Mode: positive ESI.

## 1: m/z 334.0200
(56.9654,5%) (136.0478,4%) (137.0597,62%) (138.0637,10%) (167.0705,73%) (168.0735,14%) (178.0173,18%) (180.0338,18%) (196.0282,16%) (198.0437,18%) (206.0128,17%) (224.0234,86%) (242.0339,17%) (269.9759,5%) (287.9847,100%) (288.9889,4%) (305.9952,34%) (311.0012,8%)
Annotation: Not annotated. It comes off at 1.4 min.

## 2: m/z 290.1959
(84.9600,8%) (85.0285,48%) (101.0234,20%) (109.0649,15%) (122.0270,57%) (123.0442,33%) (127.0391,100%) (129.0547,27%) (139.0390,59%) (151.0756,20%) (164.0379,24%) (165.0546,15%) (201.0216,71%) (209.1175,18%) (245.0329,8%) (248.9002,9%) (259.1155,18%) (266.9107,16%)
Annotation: [M+H]+ of CAR 7:0;O, C14H27NO5 (rule-based lipid annotation). It comes off at 1.1 min.
Peak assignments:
  85.0285 C4H5O2+
  101.0234 C4H5O3+
  109.0649 C7H9O+
  123.0442 C7H7O2+
  127.0391 C6H7O3+
  129.0547 C6H9O3+
  139.0390 C7H7O3+
  151.0756 C9H11O2+
  209.1175 C12H17O3+ loss of C2H11NO2

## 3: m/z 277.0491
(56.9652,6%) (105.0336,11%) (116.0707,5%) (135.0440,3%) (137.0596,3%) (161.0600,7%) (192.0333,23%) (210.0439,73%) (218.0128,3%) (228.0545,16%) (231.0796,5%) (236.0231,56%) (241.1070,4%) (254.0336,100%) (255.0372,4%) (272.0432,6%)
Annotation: No confident match or formula. It comes off at 1.6 min.

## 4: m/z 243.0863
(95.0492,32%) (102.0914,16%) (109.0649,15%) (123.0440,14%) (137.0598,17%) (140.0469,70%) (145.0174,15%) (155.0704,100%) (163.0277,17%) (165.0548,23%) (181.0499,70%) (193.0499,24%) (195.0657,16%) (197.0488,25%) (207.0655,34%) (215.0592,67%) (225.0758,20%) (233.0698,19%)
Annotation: Likely formula C11H14O6 ([M+H]+, ion C11H15O6+). Likely class: Organooxygen compounds. Confidence 0.96. It comes off at 1.2 min.
Peak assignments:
  95.0492 C6H7O+
  109.0649 C7H9O+
  123.0440 C7H7O2+
  137.0598 C8H9O2+
  140.0469 C7H8O3+•
  155.0704 C8H11O3+ loss of C3H4O3
  165.0548 C9H9O3+ loss of C2H6O3
  181.0499 C9H9O4+ loss of C2H6O2
  193.0499 C10H9O4+ loss of CH6O2
  195.0657 C10H11O4+ loss of CH4O2
  207.0655 C11H11O4+ loss of 2 H2O
  225.0758 C11H13O5+ loss of H2O
Chance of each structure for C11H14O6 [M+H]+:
  2,3-dihydroxy-1-(4-hydroxy-3,5-dimethoxyphenyl)propan-1-one, COc1cc(C(=O)C(O)CO)cc(OC)c1O, p=48%
  methyl 2-hydroxy-2-(4-hydroxy-3,5-dimethoxyphenyl)acetate, COC(=O)C(O)c1cc(OC)c(O)c(OC)c1, p=4%
  none of these, p=48%

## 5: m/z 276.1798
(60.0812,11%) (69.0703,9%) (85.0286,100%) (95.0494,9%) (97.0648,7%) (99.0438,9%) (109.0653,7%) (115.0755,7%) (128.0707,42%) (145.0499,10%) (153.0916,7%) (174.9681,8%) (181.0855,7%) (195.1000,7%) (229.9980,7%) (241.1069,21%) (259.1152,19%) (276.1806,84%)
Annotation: Lipid: CAR 6:0;O (C13H25NO5, [M+H]+). It comes off at 1.1 min.
Peak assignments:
  60.0812 C3H10N+
  69.0703 C5H9+
  85.0286 C4H5O2+
  95.0494 C6H7O+
  97.0648 C6H9O+
  99.0438 C5H7O2+
  109.0653 C7H9O+
  115.0755 C6H11O2+
  128.0707 C6H10NO2+
  145.0499 C6H9O4+
  181.0855 C10H13O3+ loss of C3H13NO2
  276.1806 precursor

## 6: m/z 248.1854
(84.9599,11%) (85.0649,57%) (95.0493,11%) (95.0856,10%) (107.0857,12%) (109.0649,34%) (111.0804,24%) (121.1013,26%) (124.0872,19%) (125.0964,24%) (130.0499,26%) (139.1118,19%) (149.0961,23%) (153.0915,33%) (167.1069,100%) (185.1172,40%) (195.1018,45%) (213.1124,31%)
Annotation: Composition C12H26NO4+; not identified further. Confidence 0.99. It comes off at 1.1 min.
Peak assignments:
  85.0649 C5H9O+
  95.0493 C6H7O+
  95.0856 C7H11+
  107.0857 C8H11+
  109.0649 C7H9O+
  111.0804 C7H11O+
  139.1118 C9H15O+
  149.0961 C10H13O+ loss of C2H13NO3
  153.0915 C9H13O2+ loss of C3H13NO2
  167.1069 C10H15O2+ loss of C2H11NO2
  185.1172 C10H17O3+ loss of C2H9NO

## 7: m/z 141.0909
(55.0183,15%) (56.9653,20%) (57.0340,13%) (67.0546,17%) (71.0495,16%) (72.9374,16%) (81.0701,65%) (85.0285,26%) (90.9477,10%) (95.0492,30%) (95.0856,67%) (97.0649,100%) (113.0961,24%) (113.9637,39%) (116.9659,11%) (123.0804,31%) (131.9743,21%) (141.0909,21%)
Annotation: Composition C8H13O2+; not identified further. Confidence 1.00. It comes off at 1.5 min.
Peak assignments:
  55.0183 C3H3O+ loss of C5H10O
  57.0340 C3H5O+ loss of C5H8O
  67.0546 C5H7+ loss of C3H6O2
  71.0495 C4H7O+ loss of C4H6O
  81.0701 C6H9+ loss of C2H4O2
  85.0285 C4H5O2+ loss of C4H8
  95.0492 C6H7O+ loss of C2H6O
  95.0856 C7H11+ loss of CH2O2
  97.0649 C6H9O+ loss of C2H4O
  113.0961 C7H13O+ loss of CO
  141.0909 precursor
Chance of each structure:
  3-(oxan-2-yl)propanoic acid, O=C(O)CCC1CCCCO1 as [M+H-H2O]+, p=11%
  Dimedone, CC1(C)CC(=O)CC(=O)C1 as [M+H]+, p=10%
  5-(1-hydroxy-2-methylpropyl)oxolan-2-one, CC(C)C(O)C1CCC(=O)O1 as [M+H-H2O]+, p=6%
  none of these, p=73%

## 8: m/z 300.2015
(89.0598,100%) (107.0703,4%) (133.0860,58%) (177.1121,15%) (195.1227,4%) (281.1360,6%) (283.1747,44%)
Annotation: Best structure, with high confidence: Hexaethylene glycol, OCCOCCOCCOCCOCCOCCO (C12H26O7, [M+NH4]+). Likely class: Organooxygen compounds. Confidence 0.93. It comes off at 1.3 min.
Peak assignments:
  89.0598 C4H9O2+
  195.1227 C8H19O5+
  283.1747 C12H27O7+ loss of NH3
Chance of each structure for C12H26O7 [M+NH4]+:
  Hexaethylene glycol, OCCOCCOCCOCCOCCOCCO, p=93%
  none of these, p=7%

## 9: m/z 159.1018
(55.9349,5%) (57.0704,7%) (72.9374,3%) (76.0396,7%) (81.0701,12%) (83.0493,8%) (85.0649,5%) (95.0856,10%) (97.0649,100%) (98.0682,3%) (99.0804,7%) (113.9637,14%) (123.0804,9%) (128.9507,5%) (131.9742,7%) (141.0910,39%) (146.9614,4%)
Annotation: Likely formula C8H14O3 ([M+H]+, ion C8H15O3+). Confidence 0.95. It comes off at 1.1 min.
Peak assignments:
  57.0704 C4H9+
  81.0701 C6H9+ loss of C2H6O3
  83.0493 C5H7O+ loss of C3H8O2
  85.0649 C5H9O+ loss of C3H6O2
  95.0856 C7H11+ loss of CH2O2 + H2O
  97.0649 C6H9O+ loss of C2H6O2
  99.0804 C6H11O+ loss of C2H4O2
  141.0910 C8H13O2+ loss of H2O

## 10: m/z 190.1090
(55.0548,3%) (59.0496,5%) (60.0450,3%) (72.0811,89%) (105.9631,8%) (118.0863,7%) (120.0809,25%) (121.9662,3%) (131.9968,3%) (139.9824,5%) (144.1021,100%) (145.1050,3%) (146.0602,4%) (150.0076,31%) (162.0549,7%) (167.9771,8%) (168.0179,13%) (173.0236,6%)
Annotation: Composition C8H16NO4+; not identified further. Confidence 1.00. It comes off at 1.6 min.
Peak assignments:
  59.0496 C3H7O+
  72.0811 C4H10N+
  118.0863 C5H12NO2+ loss of C3H4O2
  144.1021 C7H14NO2+ loss of CH2O2

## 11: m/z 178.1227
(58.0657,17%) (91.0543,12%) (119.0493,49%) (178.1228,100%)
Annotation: Composition C11H16NO+; not identified further. Confidence 1.00. It comes off at 1.3 min.
Peak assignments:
  58.0657 C3H8N+
  91.0543 C7H7+ loss of C4H9NO
  119.0493 C8H7O+ loss of C3H9N
  178.1228 precursor
Chance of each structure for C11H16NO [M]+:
  (3-formylphenyl)methyl-trimethylazanium, C[N+](C)(C)Cc1cccc(C=O)c1, p=30%
  (2-formylphenyl)methyl-trimethylazanium, C[N+](C)(C)Cc1ccccc1C=O, p=27%
  trimethyl(phenacyl)azanium, C[N+](C)(C)CC(=O)c1ccccc1, p=16%
  (4-formylphenyl)methyl-trimethylazanium, C[N+](C)(C)Cc1ccc(C=O)cc1, p=4%
  none of these, p=23%

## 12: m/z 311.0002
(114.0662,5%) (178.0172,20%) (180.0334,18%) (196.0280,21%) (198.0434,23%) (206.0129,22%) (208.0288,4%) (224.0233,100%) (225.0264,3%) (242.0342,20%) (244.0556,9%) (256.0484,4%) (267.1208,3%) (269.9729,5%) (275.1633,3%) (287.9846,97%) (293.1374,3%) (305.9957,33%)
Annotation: No annotation. It comes off at 1.3 min.

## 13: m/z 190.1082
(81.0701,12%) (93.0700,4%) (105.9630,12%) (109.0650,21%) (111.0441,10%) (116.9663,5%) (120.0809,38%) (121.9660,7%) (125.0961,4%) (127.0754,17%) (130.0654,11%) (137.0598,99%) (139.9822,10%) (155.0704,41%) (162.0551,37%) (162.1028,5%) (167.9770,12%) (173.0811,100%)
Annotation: Likely formula C8H12O4 ([M+NH4]+, ion C8H16NO4+). Confidence 0.92. It comes off at 1.4 min.
Peak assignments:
  81.0701 C6H9+
  93.0700 C7H9+ loss of CH7NO4
  109.0650 C7H9O+ loss of CH7NO3
  111.0441 C6H7O2+ loss of C2H9NO2
  127.0754 C7H11O2+ loss of CH5NO2
  137.0598 C8H9O2+ loss of 2 H2O + NH3
  155.0704 C8H11O3+ loss of H2O + NH3
  173.0811 C8H13O4+ loss of NH3

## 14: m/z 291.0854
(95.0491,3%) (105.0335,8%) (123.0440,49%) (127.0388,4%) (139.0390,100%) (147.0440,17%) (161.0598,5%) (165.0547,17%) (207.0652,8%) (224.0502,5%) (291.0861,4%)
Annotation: Putatively epicatechin (C15H14O6, [M+H]+): Oc1cc(O)c2c(c1)OC(c1ccc(O)c(O)c1)C(O)C2 The isomer 3`,4,4`,5,7-Pentahydroxyflavan (Oc1cc(O)c2c(c1)OC(c1ccc(O)c(O)c1)CC2O) fits about as well. Class: Flavonoids. It comes off at 1.5 min.
Peak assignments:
  95.0491 C6H7O+
  123.0440 C7H7O2+
  127.0388 C6H7O3+
  139.0390 C7H7O3+
  147.0440 C9H7O2+
  161.0598 C10H9O2+
  165.0547 C9H9O3+
  207.0652 C11H11O4+ loss of C4H4O2
  291.0861 precursor

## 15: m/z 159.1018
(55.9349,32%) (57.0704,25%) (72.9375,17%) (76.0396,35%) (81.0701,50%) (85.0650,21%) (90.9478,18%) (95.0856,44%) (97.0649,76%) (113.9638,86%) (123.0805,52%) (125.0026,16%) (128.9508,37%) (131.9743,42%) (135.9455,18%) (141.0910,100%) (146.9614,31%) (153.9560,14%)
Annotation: Likely formula C8H14O3 ([M+H]+, ion C8H15O3+). Confidence 0.97. It comes off at 1.4 min.
Peak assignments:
  57.0704 C4H9+
  81.0701 C6H9+ loss of C2H6O3
  85.0650 C5H9O+ loss of C3H6O2
  95.0856 C7H11+ loss of CH2O2 + H2O
  97.0649 C6H9O+ loss of C2H6O2
  141.0910 C8H13O2+ loss of H2O

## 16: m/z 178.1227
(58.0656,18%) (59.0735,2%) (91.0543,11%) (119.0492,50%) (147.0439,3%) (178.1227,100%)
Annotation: Composition C11H16NO+; not identified further. Confidence 1.00. It comes off at 1.5 min.
Peak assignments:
  58.0656 C3H8N+
  91.0543 C7H7+ loss of C4H9NO
  119.0492 C8H7O+ loss of C3H9N
  178.1227 precursor
Chance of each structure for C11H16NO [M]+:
  (2-formylphenyl)methyl-trimethylazanium, C[N+](C)(C)Cc1ccccc1C=O, p=16%
  trimethyl(phenacyl)azanium, C[N+](C)(C)CC(=O)c1ccccc1, p=9%
  (3-formylphenyl)methyl-trimethylazanium, C[N+](C)(C)Cc1cccc(C=O)c1, p=6%
  none of these, p=69%

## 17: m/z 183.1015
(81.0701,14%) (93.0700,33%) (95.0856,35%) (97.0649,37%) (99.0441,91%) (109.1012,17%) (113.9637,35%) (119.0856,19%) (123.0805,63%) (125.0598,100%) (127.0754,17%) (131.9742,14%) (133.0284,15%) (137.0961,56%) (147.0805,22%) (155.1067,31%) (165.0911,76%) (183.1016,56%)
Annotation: Composition C10H15O3+; not identified further. Confidence 1.00. It comes off at 1.4 min.
Peak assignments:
  81.0701 C6H9+
  93.0700 C7H9+ loss of C3H6O3
  95.0856 C7H11+ loss of C3H4O3
  97.0649 C6H9O+ loss of C4H6O2
  99.0441 C5H7O2+ loss of C5H8O
  109.1012 C8H13+ loss of C2H2O3
  119.0856 C9H11+ loss of CH2O2 + H2O
  125.0598 C7H9O2+ loss of C3H6O
  127.0754 C7H11O2+ loss of C3H4O
  137.0961 C9H13O+ loss of CH2O2
  147.0805 C10H11O+ loss of 2 H2O
  155.1067 C9H15O2+ loss of CO
  165.0911 C10H13O2+ loss of H2O
  183.1016 precursor

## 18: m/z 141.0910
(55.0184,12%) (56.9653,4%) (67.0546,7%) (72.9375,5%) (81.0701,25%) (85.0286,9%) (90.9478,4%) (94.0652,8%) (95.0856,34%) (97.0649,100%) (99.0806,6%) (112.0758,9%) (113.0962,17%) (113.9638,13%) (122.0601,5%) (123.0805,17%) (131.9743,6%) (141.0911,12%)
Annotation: Composition C8H13O2+; not identified further. Confidence 1.00. It comes off at 1.3 min.
Peak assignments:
  55.0184 C3H3O+ loss of C5H10O
  67.0546 C5H7+ loss of C3H6O2
  81.0701 C6H9+ loss of C2H4O2
  85.0286 C4H5O2+ loss of C4H8
  95.0856 C7H11+ loss of CH2O2
  97.0649 C6H9O+ loss of C2H4O
  99.0806 C6H11O+ loss of C2H2O
  113.0962 C7H13O+ loss of CO
  141.0911 precursor

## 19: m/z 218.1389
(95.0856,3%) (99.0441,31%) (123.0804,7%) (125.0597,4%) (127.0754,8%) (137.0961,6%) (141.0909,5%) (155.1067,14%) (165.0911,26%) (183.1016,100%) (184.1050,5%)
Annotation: Likely formula C10H16O4 ([M+NH4]+, ion C10H20NO4+). Confidence 0.99. It comes off at 1.5 min.
Peak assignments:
  99.0441 C5H7O2+
  125.0597 C7H9O2+ loss of C3H11NO2
  127.0754 C7H11O2+ loss of C3H9NO2
  137.0961 C9H13O+ loss of CH7NO3
  141.0909 C8H13O2+ loss of C2H7NO2
  155.1067 C9H15O2+ loss of CH5NO2
  165.0911 C10H13O2+ loss of 2 H2O + NH3
  183.1016 C10H15O3+ loss of H2O + NH3
Chance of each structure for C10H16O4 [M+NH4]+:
  6,9-dioxo-decanoic acid, CC(=O)CCC(=O)CCCCC(=O)O, p=18%
  none of these, p=82%

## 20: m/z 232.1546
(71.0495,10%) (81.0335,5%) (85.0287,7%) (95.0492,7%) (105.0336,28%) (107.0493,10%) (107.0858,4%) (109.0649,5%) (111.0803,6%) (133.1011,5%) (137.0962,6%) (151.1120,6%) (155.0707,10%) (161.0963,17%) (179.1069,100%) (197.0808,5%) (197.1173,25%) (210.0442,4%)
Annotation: Likely formula C11H18O4 ([M+NH4]+, ion C11H22NO4+). Confidence 0.96. It comes off at 1.6 min.
Peak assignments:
  71.0495 C4H7O+
  81.0335 C5H5O+
  85.0287 C4H5O2+
  95.0492 C6H7O+
  105.0336 C7H5O+
  107.0493 C7H7O+
  107.0858 C8H11+
  109.0649 C7H9O+
  111.0803 C7H11O+
  137.0962 C9H13O+ loss of C2H9NO3
  151.1120 C10H15O+ loss of CH7NO3
  155.0707 C8H11O3+ loss of C3H11NO
  161.0963 C11H13O+ loss of H9NO3
  179.1069 C11H15O2+ loss of 2 H2O + NH3
  197.1173 C11H17O3+ loss of H2O + NH3

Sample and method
Species: Homo sapiens
Acquired on: Q Exactive
Study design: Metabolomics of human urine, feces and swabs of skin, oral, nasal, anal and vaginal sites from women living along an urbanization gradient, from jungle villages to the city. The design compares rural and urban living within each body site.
Material: vagina
Method: C18 positive ESI, Q Exactive
Extract: ethanol-water (9:1)
Clinical group: healthy
Dataset: Amerindians UrbanizationGradient
Tags: feces, urine, skin, urban
Repository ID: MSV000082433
